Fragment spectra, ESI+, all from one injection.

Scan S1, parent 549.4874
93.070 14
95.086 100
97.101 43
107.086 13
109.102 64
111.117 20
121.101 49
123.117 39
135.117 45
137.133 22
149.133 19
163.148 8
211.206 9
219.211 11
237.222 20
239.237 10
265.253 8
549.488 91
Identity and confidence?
Ion C35H65O4+, likely [M+H-H2O]+ of C35H66O5; structure open. Likely class: Glycerolipids. (p = 0.92). Eluted at 4151 s.
Peaks: 93.070 C7H9+ | 95.086 C7H11+ | 97.101 C7H13+ | 107.086 C8H11+ | 109.102 C8H13+ | 111.117 C8H15+ | 121.101 C9H13+ | 123.117 C9H15+ | 135.117 C10H15+ | 137.133 C10H17+ | 149.133 C11H17+ | 163.148 C12H19+ | 211.206 C14H27O+ | 219.211 C16H27+ | 237.222 C16H29O+ | 239.237 C16H31O+ | 265.253 C18H33O+ | 549.488 precursor

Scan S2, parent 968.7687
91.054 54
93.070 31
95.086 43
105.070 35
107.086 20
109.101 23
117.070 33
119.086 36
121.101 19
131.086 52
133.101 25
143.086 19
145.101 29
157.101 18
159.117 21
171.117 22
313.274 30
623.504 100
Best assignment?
Level 3: TG 60:12 | C63H98O6 | [M+NH4]+. Eluted at 4105 s.
Peaks: 91.054 C7H7+ | 93.070 C7H9+ | 95.086 C7H11+ | 105.070 C8H9+ | 107.086 C8H11+ | 109.101 C8H13+ | 117.070 C9H9+ | 119.086 C9H11+ | 121.101 C9H13+ | 131.086 C10H11+ | 133.101 C10H13+ | 143.086 C11H11+ | 145.101 C11H13+ | 157.101 C12H13+ | 159.117 C12H15+ | 171.117 C13H15+ | 313.274 C19H37O3+ | 623.504 C41H67O4+

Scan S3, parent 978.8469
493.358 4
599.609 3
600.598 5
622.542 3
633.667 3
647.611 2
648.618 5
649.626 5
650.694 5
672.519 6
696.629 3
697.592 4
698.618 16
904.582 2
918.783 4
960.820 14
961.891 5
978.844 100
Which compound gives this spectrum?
Ion formula C63H112NO6+; adduct and structure open. (p = 0.96). Eluted at 4134 s.
Peaks: 493.358 C32H47NO3+• | 622.542 C38H72NO5+ | 647.611 C46H79O+ | 649.626 C46H81O+ | 672.519 C41H70NO6+ | 696.629 C46H82NO3+ | 698.618 C46H82O4+• | 960.820 C63H108O6+• | 978.844 precursor

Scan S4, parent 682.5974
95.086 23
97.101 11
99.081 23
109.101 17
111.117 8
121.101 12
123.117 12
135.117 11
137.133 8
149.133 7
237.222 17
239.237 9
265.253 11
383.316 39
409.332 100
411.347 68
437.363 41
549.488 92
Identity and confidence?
triacylglycerol; TG 38:1; C41H76O6; [M+NH4]+. Only the total of carbons and double bonds is known. Eluted at 3839 s.
Peaks: 95.086 C7H11+ | 97.101 C7H13+ | 99.081 C6H11O+ | 109.101 C8H13+ | 111.117 C8H15+ | 121.101 C9H13+ | 123.117 C9H15+ | 135.117 C10H15+ | 137.133 C10H17+ | 149.133 C11H17+ | 237.222 C16H29O+ | 239.237 C16H31O+ | 265.253 C18H33O+ | 383.316 C23H43O4+ | 409.332 C25H45O4+ | 411.347 C25H47O4+ | 437.363 C27H49O4+ | 549.488 C35H65O4+

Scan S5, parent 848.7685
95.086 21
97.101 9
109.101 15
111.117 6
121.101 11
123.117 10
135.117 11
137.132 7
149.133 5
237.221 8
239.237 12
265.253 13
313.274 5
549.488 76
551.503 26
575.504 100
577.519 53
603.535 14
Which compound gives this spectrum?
Level 3: TG 50:2 | C53H98O6 | [M+NH4]+. Eluted at 4210 s.
Peaks: 95.086 C7H11+ | 97.101 C7H13+ | 109.101 C8H13+ | 111.117 C8H15+ | 121.101 C9H13+ | 123.117 C9H15+ | 135.117 C10H15+ | 137.132 C10H17+ | 149.133 C11H17+ | 237.221 C16H29O+ | 239.237 C16H31O+ | 265.253 C18H33O+ | 313.274 C19H37O3+ | 549.488 C35H65O4+ | 551.503 C35H67O4+ | 575.504 C37H67O4+ | 577.519 C37H69O4+ | 603.535 C39H71O4+

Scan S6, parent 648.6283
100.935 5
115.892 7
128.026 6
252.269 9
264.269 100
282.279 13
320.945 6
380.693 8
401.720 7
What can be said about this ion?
Head-group and chain ions give ceramide: Cer 18:1;O2/24:1, C42H81NO3, [M+H]+. Eluted at 3774 s.
Peaks: 252.269 C17H34N+ | 264.269 C18H34N+ | 282.279 C18H36NO+

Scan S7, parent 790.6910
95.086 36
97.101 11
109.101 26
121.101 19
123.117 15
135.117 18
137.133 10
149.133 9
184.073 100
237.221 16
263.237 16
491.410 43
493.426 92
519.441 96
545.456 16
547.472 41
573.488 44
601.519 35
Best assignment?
Lipid: TG 46:3 (C49H88O6, [M+NH4]+). Only the total of carbons and double bonds is known. Eluted at 4031 s.
Peaks: 95.086 C7H11+ | 97.101 C7H13+ | 109.101 C8H13+ | 121.101 C9H13+ | 123.117 C9H15+ | 135.117 C10H15+ | 137.133 C10H17+ | 149.133 C11H17+ | 237.221 C16H29O+ | 263.237 C18H31O+ | 491.410 C31H55O4+ | 493.426 C31H57O4+ | 519.441 C33H59O4+ | 545.456 C35H61O4+ | 547.472 C35H63O4+ | 573.488 C37H65O4+ | 601.519 C39H69O4+

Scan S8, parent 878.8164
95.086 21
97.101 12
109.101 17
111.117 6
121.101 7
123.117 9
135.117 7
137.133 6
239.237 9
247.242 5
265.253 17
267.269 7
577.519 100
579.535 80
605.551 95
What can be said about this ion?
[M+NH4]+ of TG 52:1, C55H104O6 (rule-based lipid annotation). Only the total of carbons and double bonds is known. Eluted at 4305 s.
Peaks: 95.086 C7H11+ | 97.101 C7H13+ | 109.101 C8H13+ | 111.117 C8H15+ | 121.101 C9H13+ | 123.117 C9H15+ | 135.117 C10H15+ | 137.133 C10H17+ | 239.237 C16H31O+ | 247.242 C18H31+ | 265.253 C18H33O+ | 267.269 C18H35O+ | 577.519 C37H69O4+ | 579.535 C37H71O4+ | 605.551 C39H73O4+

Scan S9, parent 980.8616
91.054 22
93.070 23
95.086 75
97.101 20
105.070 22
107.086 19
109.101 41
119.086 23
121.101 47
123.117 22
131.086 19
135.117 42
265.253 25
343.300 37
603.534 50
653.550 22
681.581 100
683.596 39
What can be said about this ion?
[M+NH4]+ of TG 60:6, C63H110O6 (rule-based lipid annotation). Only the total of carbons and double bonds is known. Eluted at 4280 s.
Peaks: 91.054 C7H7+ | 93.070 C7H9+ | 95.086 C7H11+ | 97.101 C7H13+ | 105.070 C8H9+ | 107.086 C8H11+ | 109.101 C8H13+ | 119.086 C9H11+ | 121.101 C9H13+ | 123.117 C9H15+ | 131.086 C10H11+ | 135.117 C10H15+ | 265.253 C18H33O+ | 343.300 C24H39O+ | 603.534 C39H71O4+ | 653.550 C43H73O4+ | 681.581 C45H77O4+ | 683.596 C45H79O4+

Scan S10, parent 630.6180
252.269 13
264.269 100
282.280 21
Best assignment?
Ion C42H80NO2+, likely [M+H-H2O]+ of C42H81NO3; structure open. Likely class: Sphingolipids. (p = 1.00). Eluted at 3773 s.
Peaks: 252.269 C17H34N+ | 264.269 C18H34N+ | 282.280 C18H36NO+

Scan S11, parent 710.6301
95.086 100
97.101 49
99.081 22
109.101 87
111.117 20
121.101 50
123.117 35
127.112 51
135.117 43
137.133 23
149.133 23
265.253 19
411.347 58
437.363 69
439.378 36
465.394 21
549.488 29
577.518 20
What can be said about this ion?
[M+NH4]+ of TG 40:1, C43H80O6 (rule-based lipid annotation). Eluted at 3933 s.
Peaks: 95.086 C7H11+ | 97.101 C7H13+ | 99.081 C6H11O+ | 109.101 C8H13+ | 111.117 C8H15+ | 121.101 C9H13+ | 123.117 C9H15+ | 127.112 C8H15O+ | 135.117 C10H15+ | 137.133 C10H17+ | 149.133 C11H17+ | 265.253 C18H33O+ | 411.347 C25H47O4+ | 437.363 C27H49O4+ | 439.378 C27H51O4+ | 465.394 C29H53O4+ | 549.488 C35H65O4+ | 577.518 C37H69O4+

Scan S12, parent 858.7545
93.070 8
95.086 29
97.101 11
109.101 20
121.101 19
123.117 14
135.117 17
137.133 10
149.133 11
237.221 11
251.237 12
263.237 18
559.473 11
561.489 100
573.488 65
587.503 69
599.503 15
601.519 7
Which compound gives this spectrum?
Level 3: TG 51:4 | C54H96O6 | [M+NH4]+. Eluted at 4135 s.
Peaks: 93.070 C7H9+ | 95.086 C7H11+ | 97.101 C7H13+ | 109.101 C8H13+ | 121.101 C9H13+ | 123.117 C9H15+ | 135.117 C10H15+ | 137.133 C10H17+ | 149.133 C11H17+ | 237.221 C16H29O+ | 251.237 C17H31O+ | 263.237 C18H31O+ | 559.473 C36H63O4+ | 561.489 C36H65O4+ | 573.488 C37H65O4+ | 587.503 C38H67O4+ | 599.503 C39H67O4+ | 601.519 C39H69O4+

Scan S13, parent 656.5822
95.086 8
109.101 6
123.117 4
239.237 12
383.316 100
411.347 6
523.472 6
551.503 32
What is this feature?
triacylglycerol; TG 36:0; C39H74O6; [M+NH4]+. Eluted at 3840 s.
Peaks: 95.086 C7H11+ | 109.101 C8H13+ | 123.117 C9H15+ | 239.237 C16H31O+ | 383.316 C23H43O4+ | 411.347 C25H47O4+ | 523.472 C33H63O4+ | 551.503 C35H67O4+

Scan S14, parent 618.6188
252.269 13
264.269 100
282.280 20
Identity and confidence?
Fragments are those of a ceramide. Mass fits Cer 18:1;O2/23:0, C41H81NO3, as [M+H-H2O]+. Double-bond positions are not determined. Eluted at 3844 s.
Peaks: 252.269 C17H34N+ | 264.269 C18H34N+ | 282.280 C18H36NO+

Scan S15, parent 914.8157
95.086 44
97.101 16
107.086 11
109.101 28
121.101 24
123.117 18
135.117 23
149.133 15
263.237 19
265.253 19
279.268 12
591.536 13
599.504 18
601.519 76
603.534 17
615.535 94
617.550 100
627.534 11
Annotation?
triacylglycerol; TG 55:4; C58H104O6; [M+NH4]+. Eluted at 4253 s.
Peaks: 95.086 C7H11+ | 97.101 C7H13+ | 107.086 C8H11+ | 109.101 C8H13+ | 121.101 C9H13+ | 123.117 C9H15+ | 135.117 C10H15+ | 149.133 C11H17+ | 263.237 C18H31O+ | 265.253 C18H33O+ | 279.268 C19H35O+ | 591.536 C38H71O4+ | 599.504 C39H67O4+ | 601.519 C39H69O4+ | 603.534 C39H71O4+ | 615.535 C40H71O4+ | 617.550 C40H73O4+ | 627.534 C41H71O4+

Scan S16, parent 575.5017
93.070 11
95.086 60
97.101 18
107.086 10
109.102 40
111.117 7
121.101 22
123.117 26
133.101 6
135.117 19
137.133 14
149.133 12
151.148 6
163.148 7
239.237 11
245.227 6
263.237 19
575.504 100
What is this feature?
Ion C37H67O4+, likely [M+H-H2O]+ of C37H68O5; structure open. Likely class: Glycerolipids. (p = 0.95). Eluted at 4218 s.
Peaks: 93.070 C7H9+ | 95.086 C7H11+ | 97.101 C7H13+ | 107.086 C8H11+ | 109.102 C8H13+ | 111.117 C8H15+ | 121.101 C9H13+ | 123.117 C9H15+ | 133.101 C10H13+ | 135.117 C10H15+ | 137.133 C10H17+ | 149.133 C11H17+ | 151.148 C11H19+ | 163.148 C12H19+ | 239.237 C16H31O+ | 245.227 C18H29+ | 263.237 C18H31O+ | 575.504 precursor

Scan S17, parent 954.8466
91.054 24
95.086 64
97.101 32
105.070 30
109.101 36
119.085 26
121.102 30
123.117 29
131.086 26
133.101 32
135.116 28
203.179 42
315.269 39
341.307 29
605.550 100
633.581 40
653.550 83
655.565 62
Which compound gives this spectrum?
[M+NH4]+ of TG 58:5, C61H108O6 (rule-based lipid annotation). Eluted at 4295 s.
Peaks: 91.054 C7H7+ | 95.086 C7H11+ | 97.101 C7H13+ | 105.070 C8H9+ | 109.101 C8H13+ | 119.085 C9H11+ | 121.102 C9H13+ | 123.117 C9H15+ | 131.086 C10H11+ | 133.101 C10H13+ | 135.116 C10H15+ | 203.179 C15H23+ | 315.269 C22H35O+ | 341.307 C21H41O3+ | 605.550 C39H73O4+ | 633.581 C41H77O4+ | 653.550 C43H73O4+ | 655.565 C43H75O4+

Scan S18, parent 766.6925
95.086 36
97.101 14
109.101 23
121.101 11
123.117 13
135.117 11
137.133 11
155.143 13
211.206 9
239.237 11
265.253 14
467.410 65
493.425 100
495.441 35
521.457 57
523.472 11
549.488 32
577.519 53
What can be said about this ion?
Level 3: TG 44:1 | C47H88O6 | [M+NH4]+. Only the total of carbons and double bonds is known. Eluted at 4092 s.
Peaks: 95.086 C7H11+ | 97.101 C7H13+ | 109.101 C8H13+ | 121.101 C9H13+ | 123.117 C9H15+ | 135.117 C10H15+ | 137.133 C10H17+ | 155.143 C10H19O+ | 211.206 C14H27O+ | 239.237 C16H31O+ | 265.253 C18H33O+ | 467.410 C29H55O4+ | 493.425 C31H57O4+ | 495.441 C31H59O4+ | 521.457 C33H61O4+ | 523.472 C33H63O4+ | 549.488 C35H65O4+ | 577.519 C37H69O4+

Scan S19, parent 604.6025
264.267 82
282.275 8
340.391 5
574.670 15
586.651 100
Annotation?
Cer 18:1;O2/22:0, C40H79NO3, [M+H-H2O]+; ceramide by its class-specific fragments. Eluted at 3778 s.

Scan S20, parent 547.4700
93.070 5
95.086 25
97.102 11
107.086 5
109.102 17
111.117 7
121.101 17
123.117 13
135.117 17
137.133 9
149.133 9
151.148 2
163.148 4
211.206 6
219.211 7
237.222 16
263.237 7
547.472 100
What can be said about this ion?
Ion formula C35H63O4+; adduct and structure open. Likely class: Glycerolipids. (p = 0.97). Eluted at 4157 s.
Peaks: 93.070 C7H9+ | 95.086 C7H11+ | 97.102 C7H13+ | 107.086 C8H11+ | 109.102 C8H13+ | 111.117 C8H15+ | 121.101 C9H13+ | 123.117 C9H15+ | 135.117 C10H15+ | 137.133 C10H17+ | 149.133 C11H17+ | 151.148 C11H19+ | 163.148 C12H19+ | 211.206 C14H27O+ | 219.211 C16H27+ | 237.222 C16H29O+ | 263.237 C18H31O+ | 547.472 precursor

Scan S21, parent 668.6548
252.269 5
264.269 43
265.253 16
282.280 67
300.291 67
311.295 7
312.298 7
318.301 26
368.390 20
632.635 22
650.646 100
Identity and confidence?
Ion C42H86NO4+, likely [M+H]+ of C42H85NO4; structure open. Likely class: Sphingolipids. (p = 1.00). Eluted at 3840 s.
Peaks: 252.269 C17H34N+ | 264.269 C18H34N+ | 265.253 C18H33O+ | 282.280 C18H36NO+ | 300.291 C18H38NO2+ | 311.295 C20H39O2+ | 318.301 C18H40NO3+ | 368.390 C24H50NO+ | 632.635 C42H82NO2+ | 650.646 C42H84NO3+

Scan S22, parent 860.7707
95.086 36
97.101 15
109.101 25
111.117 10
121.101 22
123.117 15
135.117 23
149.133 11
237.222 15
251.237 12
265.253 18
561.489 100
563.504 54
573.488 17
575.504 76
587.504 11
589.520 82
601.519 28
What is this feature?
Lipid: TG 51:3 (C54H98O6, [M+NH4]+). Sum composition; the individual chains are not resolved. Eluted at 4181 s.
Peaks: 95.086 C7H11+ | 97.101 C7H13+ | 109.101 C8H13+ | 111.117 C8H15+ | 121.101 C9H13+ | 123.117 C9H15+ | 135.117 C10H15+ | 149.133 C11H17+ | 237.222 C16H29O+ | 251.237 C17H31O+ | 265.253 C18H33O+ | 561.489 C36H65O4+ | 563.504 C36H67O4+ | 573.488 C37H65O4+ | 575.504 C37H67O4+ | 587.504 C38H67O4+ | 589.520 C38H69O4+ | 601.519 C39H69O4+

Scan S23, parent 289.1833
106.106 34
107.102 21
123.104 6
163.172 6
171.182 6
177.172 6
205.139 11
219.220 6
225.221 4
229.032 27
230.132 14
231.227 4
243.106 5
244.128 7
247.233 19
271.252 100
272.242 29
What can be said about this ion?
Unassigned. Eluted at 3835 s.

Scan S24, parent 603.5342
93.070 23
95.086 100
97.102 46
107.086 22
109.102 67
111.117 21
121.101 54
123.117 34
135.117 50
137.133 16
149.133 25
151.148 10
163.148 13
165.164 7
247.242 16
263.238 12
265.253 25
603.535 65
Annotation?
Ion formula C39H71O4+; adduct and structure open. Likely class: Glycerolipids. (p = 1.00). Eluted at 4276 s.
Peaks: 93.070 C7H9+ | 95.086 C7H11+ | 97.102 C7H13+ | 107.086 C8H11+ | 109.102 C8H13+ | 111.117 C8H15+ | 121.101 C9H13+ | 123.117 C9H15+ | 135.117 C10H15+ | 137.133 C10H17+ | 149.133 C11H17+ | 151.148 C11H19+ | 163.148 C12H19+ | 165.164 C12H21+ | 247.242 C18H31+ | 263.238 C18H31O+ | 265.253 C18H33O+ | 603.535 precursor

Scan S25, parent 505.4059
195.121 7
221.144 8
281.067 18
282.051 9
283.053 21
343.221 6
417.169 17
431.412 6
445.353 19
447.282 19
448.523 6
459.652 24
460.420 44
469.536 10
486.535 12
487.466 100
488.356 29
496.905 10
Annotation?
No annotation. Eluted at 3838 s.

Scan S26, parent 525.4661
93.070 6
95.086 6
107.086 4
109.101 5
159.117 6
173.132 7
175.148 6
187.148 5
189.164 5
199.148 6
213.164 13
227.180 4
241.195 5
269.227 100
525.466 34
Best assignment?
Ion formula C36H61O2+; adduct and structure open. Likely class: Prenol lipids. (p = 1.00). Eluted at 3930 s.
Peaks: 93.070 C7H9+ | 95.086 C7H11+ | 107.086 C8H11+ | 109.101 C8H13+ | 159.117 C12H15+ | 173.132 C13H17+ | 175.148 C13H19+ | 187.148 C14H19+ | 189.164 C14H21+ | 199.148 C15H19+ | 213.164 C16H21+ | 227.180 C17H23+ | 241.195 C18H25+ | 269.227 C20H29+ | 525.466 precursor

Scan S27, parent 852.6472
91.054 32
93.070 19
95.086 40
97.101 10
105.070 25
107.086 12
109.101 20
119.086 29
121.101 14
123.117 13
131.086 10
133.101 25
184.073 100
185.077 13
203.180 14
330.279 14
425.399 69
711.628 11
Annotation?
Ion formula C49H91NO8P+; adduct and structure open. Likely class: Glycerophospholipids. (p = 0.99). Eluted at 3845 s.
Peaks: 91.054 C7H7+ | 93.070 C7H9+ | 95.086 C7H11+ | 97.101 C7H13+ | 105.070 C8H9+ | 107.086 C8H11+ | 109.101 C8H13+ | 119.086 C9H11+ | 121.101 C9H13+ | 123.117 C9H15+ | 131.086 C10H11+ | 133.101 C10H13+ | 184.073 C5H15NO4P+ | 203.180 C15H23+ | 330.279 C22H36NO+ | 425.399 C27H53O3+ | 711.628 C47H83O4+

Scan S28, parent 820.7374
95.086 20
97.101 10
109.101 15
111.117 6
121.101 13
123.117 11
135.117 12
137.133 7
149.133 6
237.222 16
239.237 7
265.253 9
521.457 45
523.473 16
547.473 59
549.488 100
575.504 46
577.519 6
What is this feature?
triacylglycerol; TG 48:2; C51H94O6; [M+NH4]+. Sum composition; the individual chains are not resolved. Eluted at 4153 s.
Peaks: 95.086 C7H11+ | 97.101 C7H13+ | 109.101 C8H13+ | 111.117 C8H15+ | 121.101 C9H13+ | 123.117 C9H15+ | 135.117 C10H15+ | 137.133 C10H17+ | 149.133 C11H17+ | 237.222 C16H29O+ | 239.237 C16H31O+ | 265.253 C18H33O+ | 521.457 C33H61O4+ | 523.473 C33H63O4+ | 547.473 C35H63O4+ | 549.488 C35H65O4+ | 575.504 C37H67O4+ | 577.519 C37H69O4+

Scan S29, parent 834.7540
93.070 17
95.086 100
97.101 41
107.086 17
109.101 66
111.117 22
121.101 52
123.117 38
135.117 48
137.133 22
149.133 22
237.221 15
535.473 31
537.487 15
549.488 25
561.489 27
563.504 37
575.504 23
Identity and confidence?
Level 3: TG 49:2 | C52H96O6 | [M+NH4]+. Sum composition; the individual chains are not resolved. Eluted at 4176 s.
Peaks: 93.070 C7H9+ | 95.086 C7H11+ | 97.101 C7H13+ | 107.086 C8H11+ | 109.101 C8H13+ | 111.117 C8H15+ | 121.101 C9H13+ | 123.117 C9H15+ | 135.117 C10H15+ | 137.133 C10H17+ | 149.133 C11H17+ | 237.221 C16H29O+ | 535.473 C34H63O4+ | 537.487 C34H65O4+ | 549.488 C35H65O4+ | 561.489 C36H65O4+ | 563.504 C36H67O4+ | 575.504 C37H67O4+

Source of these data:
Organism or sample type: Mus musculus
Instrument: LTQ Orbitrap Velos
Method: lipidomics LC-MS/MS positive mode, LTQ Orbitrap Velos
Material: lung
Time: 2 days
Study: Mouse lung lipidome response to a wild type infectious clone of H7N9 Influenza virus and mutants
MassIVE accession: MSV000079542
